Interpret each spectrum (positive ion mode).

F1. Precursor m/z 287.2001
95.0857:180[C7H11+] 109.1013:204[C8H13+] 133.1014:188[C10H13+] 145.1011:163[C11H13+] 147.1170:168[C11H15+] 185.1329:164[C14H17+] 201.1278:178[C14H17O+ (C5H10O lost)] 241.1954:387[C18H25+ (CH2O2 lost)] 269.1899:223[C19H25O+ (H2O lost)] 287.2005:999[C19H27O2+ (precursor)]
ID: The ion is C19H27O2+. It comes off at 4.5 min.

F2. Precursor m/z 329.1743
85.0652:62[C5H9O+] 90.0551:110 107.0858:71[C8H11+] 147.1166:92[C11H15+] 203.1066:70[C13H15O2+] 227.1072:85[C15H15O2+] 237.1645:494[C18H21+ (C2H4O4 lost)] 255.2118:82 283.1696:999[C19H23O2+ (CH2O2 lost)] 329.1747:340[C20H25O4+ (precursor)]
ID: The ion is C20H25O4+. It comes off at 4.4 min.

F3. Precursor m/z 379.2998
81.0705:164[C6H9+] 93.0704:129[C7H9+] 95.0859:160[C7H11+] 107.0858:143[C8H11+] 109.1014:301[C8H13+] 199.1486:148[C15H19+] 211.1486:148[C16H19+] 253.1960:156[C19H25+] 361.2914:197 379.2999:999[C27H39O+ (precursor)]
ID: The ion is C27H39O+. Likely class: Steroids and steroid derivatives. It comes off at 4.5 min.

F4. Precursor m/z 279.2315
67.0546:779[C5H7+] 69.0703:181[C5H9+] 81.0701:972[C6H9+] 85.1014:210[C6H13+] 95.0856:999[C7H11+] 109.1015:344[C8H13+] 113.0965:187[C7H13O+] 123.1171:257[C9H15+] 137.1325:193[C10H17+] 279.2325:643[C18H31O2+ (precursor)]
ID: The ion is C18H31O2+. Likely class: Fatty Acyls. It comes off at 4.5 min.

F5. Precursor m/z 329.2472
107.0858:257[C8H11+] 121.1013:269[C9H13+] 133.1014:267[C10H13+] 145.1010:219[C11H13+] 147.1171:272[C11H15+] 159.1176:229[C12H15+] 161.1327:402[C12H17+] 255.2106:999[C19H27+ (C3H6O2 lost)] 311.2345:278 329.2470:883[C22H33O2+ (precursor)]
ID: The ion is C22H33O2+. Likely class: Steroids and steroid derivatives. It comes off at 4.5 min.

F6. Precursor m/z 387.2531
81.0701:138[C6H9+] 93.0702:139[C7H9+] 119.0857:145[C9H11+] 133.1014:181[C10H13+] 159.1167:153[C12H15+] 287.2010:245[C19H27O2+] 333.2206:149[C24H29O+ (3 H2O lost)] 351.2329:514[C24H31O2+ (2 H2O lost)] 369.2425:739[C24H33O3+ (H2O lost)] 387.2534:999[C24H35O4+ (precursor)]
ID: Ion C24H35O4+, likely [M+H]+ of C24H34O4; structure open. Likely class: Steroids and steroid derivatives. It comes off at 4.5 min.
Candidates, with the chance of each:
Bufalin, CC12CCC(O)CC1CCC1C2CCC2(C)C(c3ccc(=O)oc3)CCC12O as [M+H]+: 0.33
12alpha-hydroxy-3-oxochola-4,6-dien-24-oate, CC(CCC(=O)O)C1CCC2C3C=CC4=CC(=O)CCC4(C)C3CC(O)C12C as [M+H]+: 0.18
C=C1C=C(C2CCC3(O)C4CCC5CC(O)CCC5(C=O)C4CCC23C)CO1 as [M+H]+: 0.04
CC(CCC(=O)O)C1CCC2C3C(O)CC4CC(O)CCC4(C)C3C(=O)C(O)C12C as [M+H-2H2O]+: 0.04
other: 0.41

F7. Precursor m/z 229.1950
81.0702:169[C6H9+] 95.0856:200[C7H11+] 105.0702:91[C8H9+] 109.1010:115[C8H13+] 119.0858:106[C9H11+] 133.1009:121[C10H13+ (C7H12 lost)] 147.1169:310[C11H15+ (C6H10 lost)] 159.1171:236[C12H15+ (C5H10 lost)] 173.1327:220[C13H17+ (C4H8 lost)] 229.1953:999[C17H25+ (precursor)]
ID: The ion is C17H25+. It comes off at 4.4 min.

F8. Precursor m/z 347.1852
85.0651:999[C5H9O+] 107.0856:143[C8H11+] 145.1014:174[C11H13+] 180.1023:388 241.1586:162[C17H21O+] 269.1902:494[C19H25O+ (CH2O4 lost)] 283.1693:466[C19H23O2+ (CH2O2 + H2O lost)] 301.1803:456[C19H25O3+ (CH2O2 lost)] 311.2032:197 347.1843:994[C20H27O5+ (precursor)]
ID: The ion is C20H27O5+. It comes off at 4.5 min.

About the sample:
Species: Rattus norvegicus
Acquired on: Q Exactive
Preparation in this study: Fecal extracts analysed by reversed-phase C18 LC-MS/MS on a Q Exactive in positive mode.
Treatment: control diet
Setting: chronic disruption of rhythms
Material: feces
Data set: ONR Primary - Rat - fecal
